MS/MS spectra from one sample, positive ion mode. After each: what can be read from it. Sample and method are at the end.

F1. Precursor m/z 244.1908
55.0545(111) "C4H7+"
57.0701(60) "C4H9+"
67.0543(55) "C5H7+"
69.0699(97) "C5H9+"
79.0541(52) "C6H7+"
81.0698(157) "C6H9+"
83.0855(176) "C6H11+"
93.0698(58) "C7H9+"
95.0855(122) "C7H11+"
97.0647(44) "C6H9O+"
97.1012(101) "C7H13+"
107.0854(80) "C8H11+"
121.1012(70) "C9H13+"
163.1480(117) "C12H19+ (CH7NO3 lost)"
180.1744(183) "C12H22N+ (CH2O2 + H2O lost)"
181.1587(38)
198.1855(41) "C12H24NO+ (CH2O2 lost)"
226.1799(999) "C13H24NO2+ (H2O lost)"
Annotation: Likely formula C13H25NO3 ([M+H]+, ion C13H26NO3+). Class: Fatty Acyls. Elutes at 5.5 min.
Possible structures for C13H25NO3 [M+H]+ (probability): 13-amino-13-oxotridecanoic acid, NC(=O)CCCCCCCCCCCC(=O)O (in silico) 0.21 | not listed 0.79

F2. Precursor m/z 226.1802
55.0545(244) "C4H7+"
57.0701(120) "C4H9+"
67.0542(119) "C5H7+"
69.0699(217) "C5H9+"
81.0698(299) "C6H9+"
83.0855(317) "C6H11+"
93.0699(152) "C7H9+"
95.0854(202) "C7H11+"
97.0648(98) "C6H9O+"
97.1011(187) "C7H13+"
107.0857(184) "C8H11+"
116.9720(136)
117.9798(176)
121.1013(126) "C9H13+"
161.9691(164)
163.1481(208) "C12H19+ (CH5NO2 lost)"
180.1746(420) "C12H22N+ (CH2O2 lost)"
226.1797(999) "precursor"
Annotation: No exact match. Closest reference: FA 13:1;O2 ([M+H-H2O]+ 227.1642), shifted by -0.9840 (+HN -O). Ion formula C13H24NO2+. Reads as O replaced by NH (such as acid to amide). The scaffold is a hypothesis. May be an in-source fragment of F1. Elutes at 5.5 min.

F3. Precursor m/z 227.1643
57.0701(189) "C4H9+"
69.0698(24)
107.0855(21)
125.0962(39)
153.0910(105) "C9H13O2+ (C4H10O lost)"
209.1534(999) "C13H21O2+ (H2O lost)"
227.1638(73) "precursor"
Annotation: Ion formula C13H23O3+; adduct and structure open. Elutes at 5.5 min.

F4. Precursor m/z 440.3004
95.0853(68) "C7H11+"
119.0856(81) "C9H11+"
143.0854(60) "C11H11+"
145.1014(83) "C11H13+"
157.1013(78) "C12H13+"
185.1325(67) "C14H17+"
199.1483(67) "C15H19+"
209.1325(109) "C16H17+"
227.1429(73) "C16H19O+"
243.1133(72)
285.1228(97)
299.2012(82)
333.2201(120)
351.2309(196) "C24H31O2+ (H11NO4 lost)"
369.2418(999) "C24H33O3+ (H9NO3 lost)"
387.2509(331)
405.2627(74) "C24H37O5+ (H2O + NH3 lost)"
423.2725(78) "C24H39O6+ (NH3 lost)"
Annotation: Likely formula C24H38O6 ([M+NH4]+, ion C24H42NO6+). Class: Steroids and steroid derivatives. Elutes at 5.6 min.

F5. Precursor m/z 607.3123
96.0808(39)
106.0650(43) "C7H8N+"
120.0807(41) "C8H10N+"
124.0756(229) "C7H10NO+"
136.1122(38)
138.0913(84) "C8H12NO+"
148.0755(177) "C9H10NO+"
166.0862(340) "C9H12NO2+"
180.1018(999) "C10H14NO2+"
245.1282(96) "C14H17N2O2+"
257.1291(40) "C15H17N2O2+"
287.1389(132) "C16H19N2O3+"
291.1698(124) "C16H23N2O3+"
301.1541(34)
303.1358(27)
303.1697(441) "C17H23N2O3+"
305.1492(217) "C16H21N2O4+"
589.3013(34)
Annotation: Likely formula C33H42N4O7 ([M+H]+, ion C33H43N4O7+). Class: Tetrapyrroles and derivatives. Elutes at 5.6 min.

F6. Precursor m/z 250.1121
69.0699(236) "C5H9+"
134.0461(197) "C5H4N5+"
152.0567(31)
165.0230(85) "C6H5N4S+ (C5H11N lost)"
182.0494(999) "C6H8N5S+ (C5H8 lost)"
194.0494(141) "C7H8N5S+ (C4H8 lost)"
250.1118(654) "precursor"
Annotation: Likely formula C11H15N5S ([M+H]+, ion C11H16N5S+). Elutes at 5.6 min.
Possible structures for C11H15N5S [M+H]+ (probability): N-(3-methylbut-2-enyl)-2-methylsulfanyl-7H-purin-6-amine, CSc1nc(NCC=C(C)C)c2[nH]cnc2n1 0.34 | not listed 0.66

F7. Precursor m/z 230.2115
55.0545(722) "C4H7+"
57.0702(420) "C4H9+"
69.0700(987) "C5H9+"
81.0699(469) "C6H9+"
83.0855(705) "C6H11+"
93.0700(276) "C7H9+"
95.0856(537) "C7H11+"
97.0648(340) "C6H9O+"
97.1013(654) "C7H13+"
107.0855(299) "C8H11+"
111.0804(231) "C7H11O+"
121.1012(499) "C9H13+"
125.0963(223) "C8H13O+"
135.1169(287) "C10H15+ (C3H13NO2 lost)"
177.1639(999) "C13H21+ (2 H2O + NH3 lost)"
195.1745(653) "C13H23O+ (H2O + NH3 lost)"
212.2008(440) "C13H26NO+ (H2O lost)"
230.2116(253) "precursor"
Annotation: Ion formula C13H28NO2+; adduct and structure open. Class: Fatty Acyls. Elutes at 5.6 min.

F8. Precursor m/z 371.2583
55.0545(89) "C4H7+"
81.0699(117) "C6H9+"
93.0698(98) "C7H9+"
95.0855(105) "C7H11+"
105.0700(119) "C8H9+"
107.0856(117) "C8H11+"
119.0856(97) "C9H11+"
143.0857(114) "C11H11+"
145.1012(166) "C11H13+"
157.1014(115) "C12H13+"
159.1168(137) "C12H15+"
183.1167(99)
185.1328(99) "C14H17+"
197.1328(109) "C15H17+"
211.1483(89) "C16H19+"
335.2376(80) "C24H31O+ (2 H2O lost)"
353.2473(754) "C24H33O2+ (H2O lost)"
371.2576(999) "precursor"
Annotation: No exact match. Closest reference: ChenoDeoxyCholic acid, CC(CCC(=O)O)C1CCC2C3C(O)CC4CC(O)CCC4(C)C3CCC12C ([M+H-H2O]+ 375.2894), shifted by -4.0313 (-H4). Ion formula C24H35O3+. The scaffold is a hypothesis. Elutes at 5.6 min.

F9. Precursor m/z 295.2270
55.0544(408) "C4H7+"
67.0542(640) "C5H7+"
69.0700(297) "C5H9+"
71.0855(441) "C5H11+"
79.0541(337) "C6H7+"
81.0698(539) "C6H9+"
91.0543(235) "C7H7+"
93.0699(485) "C7H9+"
95.0854(342) "C7H11+"
97.1011(270) "C7H13+"
99.0803(453) "C6H11O+"
107.0854(302) "C8H11+"
109.1012(265) "C8H13+"
119.0854(220) "C9H11+"
151.1116(355) "C10H15O+"
189.1118(223)
277.2158(999) "C18H29O2+ (H2O lost)"
295.2263(396) "precursor"
Annotation: Ion formula C18H31O3+; adduct and structure open. Elutes at 5.6 min.

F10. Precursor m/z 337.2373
55.0545(274) "C4H7+"
67.0543(579) "C5H7+"
79.0541(331) "C6H7+"
81.0697(442) "C6H9+"
87.0441(413) "C4H7O2+"
91.0542(343) "C7H7+"
93.0698(332) "C7H9+"
105.0697(338) "C8H9+"
117.0699(283) "C9H9+"
119.0854(252) "C9H11+"
129.0697(273) "C10H9+"
131.0853(346) "C10H11+"
133.1013(215) "C10H13+"
145.1011(299) "C11H13+"
157.1011(214) "C12H13+"
283.2060(320) "C20H27O+ (3 H2O lost)"
301.2156(999) "C20H29O2+ (2 H2O lost)"
319.2253(396) "C20H31O3+ (H2O lost)"
Annotation: Ion formula C20H33O4+; adduct and structure open. Elutes at 5.7 min.
Possible structures (probability): dinoprost, CCCCCC(O)C=CC1C(O)CC(O)C1CC=CCCCC(=O)O as [M+H-H2O]+ 0.30 | PGB1, CCCCCC(O)C=CC1=C(CCCCCCC(=O)O)C(=O)CC1 as [M+H]+ 0.26 | Prostaglandin F2-alpha 1,11-lactone, CCCCCC(O)C=CC1C2CC(O)C1CC=CCCCC(=O)O2 as [M+H]+ 0.04 | not listed 0.40

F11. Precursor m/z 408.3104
81.0698(127) "C6H9+"
93.0699(81) "C7H9+"
95.0854(107) "C7H11+"
105.0697(108) "C8H9+"
107.0855(122) "C8H11+"
109.1011(80) "C8H13+"
119.0852(112) "C9H11+"
131.0854(68) "C10H11+"
133.1012(92) "C10H13+"
145.1011(106) "C11H13+"
147.1167(73) "C11H15+"
157.1007(70) "C12H13+"
159.1165(83) "C12H15+"
171.1171(64) "C13H15+"
185.1324(65) "C14H17+"
213.1635(93) "C16H21+"
355.2626(999) "C24H35O2+ (2 H2O + NH3 lost)"
373.2734(472) "C24H37O3+ (H2O + NH3 lost)"
Annotation: Ion formula C24H42NO4+; adduct and structure open. Class: Steroids and steroid derivatives. Elutes at 5.7 min.
Possible structures for C24H38O4 [M+NH4]+ (probability): Apocholic acid, CC(CCC(=O)O)C1CCC2=C3CCC4CC(O)CCC4(C)C3CC(O)C21C 0.37 | 7alpha-hydroxy-3-oxo-5beta-cholan-24-oate, CC(CCC(=O)O)C1CCC2C3C(O)CC4CC(=O)CCC4(C)C3CCC12C 0.07 | not listed 0.56

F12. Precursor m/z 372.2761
55.0544(301) "C4H7+"
67.0543(384) "C5H7+"
79.0541(388) "C6H7+"
81.0699(449) "C6H9+"
91.0541(442) "C7H7+"
93.0699(394) "C7H9+"
95.0853(314) "C7H11+"
105.0699(399) "C8H9+"
107.0858(300) "C8H11+"
117.0697(362) "C9H9+"
131.0855(483) "C10H11+"
143.0857(339) "C11H11+"
145.1009(316) "C11H13+"
157.1009(278) "C12H13+"
283.2047(368) "C20H27O+ (H11NO4 lost)"
301.2161(999) "C20H29O2+ (H9NO3 lost)"
319.2262(442) "C20H31O3+ (2 H2O + NH3 lost)"
354.2501(418)
Annotation: [M+NH4]+ of C20H34O5. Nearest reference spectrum dinoprost, C(CCCC)C(O)C=CC1C(O)CC(O)C1CC=CCCCC(=O)O; the fit is partial, so an isomer is as likely. Elutes at 5.7 min.

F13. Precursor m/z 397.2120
55.0545(84) "C4H7+"
83.0854(108) "C6H11+"
126.0914(60) "C7H12NO+"
150.0914(26)
196.1119(39)
198.0913(38)
212.1064(61) "C14H14NO+"
254.1180(31)
272.1277(999) "C16H18NO3+"
397.2107(101) "precursor"
Annotation: Ion formula C23H29N2O4+; adduct and structure open. Elutes at 5.7 min.

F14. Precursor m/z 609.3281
83.0854(42) "C6H11+"
108.0807(46) "C7H10N+"
120.0807(46) "C8H10N+"
138.0913(102) "C8H12NO+"
148.0755(70) "C9H10NO+"
150.0913(48) "C9H12NO+"
166.0862(142) "C9H12NO2+"
168.1018(79) "C9H14NO2+"
180.1018(999) "C10H14NO2+"
245.1281(173) "C14H17N2O2+"
273.1594(42) "C16H21N2O2+"
287.1387(238) "C16H19N2O3+"
291.1696(47) "C16H23N2O3+"
293.1855(59) "C16H25N2O3+"
301.1544(270) "C17H21N2O3+"
305.1498(364) "C16H21N2O4+"
305.1849(75) "C17H25N2O3+"
484.2440(45) "C26H34N3O6+"
Annotation: Likely formula C33H44N4O7 ([M+H]+, ion C33H45N4O7+). Class: Tetrapyrroles and derivatives. Elutes at 5.7 min.

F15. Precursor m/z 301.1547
55.0181(65) "C3H3O+"
120.0807(39) "C8H10N+"
199.0861(29) "C12H11N2O+"
202.1228(44) "C13H16NO+ (C4H5NO2 lost)"
211.0859(31) "C13H11N2O+ (C4H10O2 lost)"
213.1019(69) "C13H13N2O+ (C4H8O2 lost)"
227.1174(120) "C14H15N2O+ (C3H6O2 lost)"
228.1253(56) "C14H16N2O+•"
231.1124(153) "C13H15N2O2+ (C4H6O lost)"
241.1329(95) "C15H17N2O+ (C2H4O2 lost)"
242.1413(46) "C15H18N2O+•"
246.1358(273) "C14H18N2O2+•"
247.1438(155) "C14H19N2O2+ (C3H2O lost)"
257.1640(174) "C16H21N2O+ (CO2 lost)"
273.1599(38) "C16H21N2O2+ (CO lost)"
283.1438(445) "C17H19N2O2+ (H2O lost)"
286.1309(38)
301.1543(999) "precursor"
Annotation: Ion formula C17H21N2O3+; adduct and structure open. Elutes at 5.7 min.

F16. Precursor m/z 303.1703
120.0806(46) "C8H10N+"
124.0756(107) "C7H10NO+"
148.0756(79) "C9H10NO+"
166.0862(103) "C9H12NO2+"
180.1015(83) "C10H14NO2+"
213.1006(32)
214.1096(41)
215.1176(131) "C13H15N2O+ (C4H8O2 lost)"
215.1532(50) "C14H19N2+ (C3H4O3 lost)"
226.1222(48) "C15H16NO+ (C2H7NO2 lost)"
227.1176(38) "C14H15N2O+ (C3H8O2 lost)"
228.1254(62)
229.1332(50) "C14H17N2O+ (C3H6O2 lost)"
230.1411(68)
243.1488(765) "C15H19N2O+ (C2H4O2 lost)"
244.1527(29)
288.1440(28)
303.1696(999) "precursor"
Annotation: Ion formula C17H23N2O3+; adduct and structure open. Class: Tetrapyrroles and derivatives. Possibly formed in the source. Elutes at 5.7 min.

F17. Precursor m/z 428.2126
67.0542(200) "C5H7+"
71.0854(230) "C5H11+"
79.0541(201) "C6H7+"
81.0698(169) "C6H9+"
85.1011(224) "C6H13+"
91.0543(248) "C7H7+"
93.0699(195) "C7H9+"
95.0854(200) "C7H11+"
105.0699(330) "C8H9+"
107.0855(156) "C8H11+"
113.0960(207) "C7H13O+"
117.0698(170) "C9H9+"
135.0804(443) "C9H11O+"
165.0910(999) "C10H13O2+"
247.1686(168) "C16H23O2+"
375.1640(165) "C17H27O9+ (2 H2O + NH3 lost)"
393.1754(700) "C17H29O10+ (H2O + NH3 lost)"
411.1859(584) "C17H31O11+ (NH3 lost)"
Annotation: C17H34NO11+ fits the precursor and fragments; [M+NH4]+ of C17H30O11. Structure not assigned. Elutes at 5.7 min.

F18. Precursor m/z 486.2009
67.0541(310) "C5H7+"
79.0541(334) "C6H7+"
81.0696(322) "C6H9+"
91.0541(315) "C7H7+"
93.0699(570) "C7H9+"
95.0857(292) "C7H11+"
105.0700(681) "C8H9+"
107.0854(429) "C8H11+"
113.0961(361) "C7H13O+"
117.0697(328) "C9H9+"
126.0219(999) "C2H8NO3S+"
131.0852(378) "C10H11+"
135.0803(396) "C9H11O+"
187.1476(255) "C14H19+"
247.1693(267) "C16H23O2+"
343.1754(263) "C17H27O7+"
420.1872(262) "C18H30NO10+ (CH6OS lost)"
486.1994(233) "precursor"
Annotation: Formula only (level 4): C19H35NO11S, [M+H]+. Elutes at 5.7 min.

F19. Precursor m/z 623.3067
124.0756(185) "C7H10NO+"
138.0915(296) "C8H12NO+"
148.0754(202) "C9H10NO+"
164.1069(144) "C10H14NO+"
227.1174(142) "C14H15N2O+"
229.1338(164) "C14H17N2O+"
287.1385(140) "C16H19N2O3+"
299.1391(795) "C17H19N2O3+"
301.1538(670) "C17H21N2O3+"
305.1502(226) "C16H21N2O4+"
408.1913(154) "C23H26N3O4+"
414.1784(214) "C22H26N2O6+•"
468.2119(999) "C25H30N3O6+"
498.2228(483) "C26H32N3O7+"
499.2270(207)
587.2842(361) "C33H39N4O6+ (2 H2O lost)"
605.2957(925) "C33H41N4O7+ (H2O lost)"
623.3060(764) "precursor"
Annotation: Likely formula C33H42N4O8 ([M+H]+, ion C33H43N4O8+). Class: Tetrapyrroles and derivatives. Elutes at 5.8 min.

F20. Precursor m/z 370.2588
67.0541(379) "C5H7+"
79.0542(371) "C6H7+"
81.0699(297) "C6H9+"
91.0542(404) "C7H7+"
93.0699(323) "C7H9+"
95.0857(282) "C7H11+"
105.0698(378) "C8H9+"
117.0699(674) "C9H9+"
119.0856(418) "C9H11+"
131.0855(672) "C10H11+"
145.1007(375) "C11H13+"
163.0749(519) "C10H11O2+"
173.1322(522) "C13H17+"
187.1476(342) "C14H19+"
215.1428(281)
233.1532(951)
299.2003(999) "C20H27O2+ (H9NO3 lost)"
317.2107(821) "C20H29O3+ (2 H2O + NH3 lost)"
Annotation: Prostaglandin E2, CCCCCC(O)C=CC1C(O)CC(=O)C1CC=CCCCC(=O)O or a close isomer (C20H32O5, [M+NH4]+). Class: Fatty Acyls. Elutes at 5.8 min.
Possible structures for C20H32O5 [M+NH4]+ (probability): Prostaglandin E2, CCCCCC(O)C=CC1C(O)CC(=O)C1CC=CCCCC(=O)O 0.34 | PGI2, CCCCCC(O)C=CC1C(O)CC2OC(=CCCCC(=O)O)CC21 0.06 | CCCCCC=CCC(O)C=CC1C(=O)CC(O)C1CCCC(=O)O 0.06 | CCCCC(O)CC=CC1C(O)CC(=O)C1CC=CCCCC(=O)O 0.04 | CCCCCC(O)C=CC1C(O)CC2OCC(=CCCCC(=O)O)C21 0.03 | not listed 0.47

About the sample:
Organism: Mus musculus
Mass spectrometer: Q Exactive
Title: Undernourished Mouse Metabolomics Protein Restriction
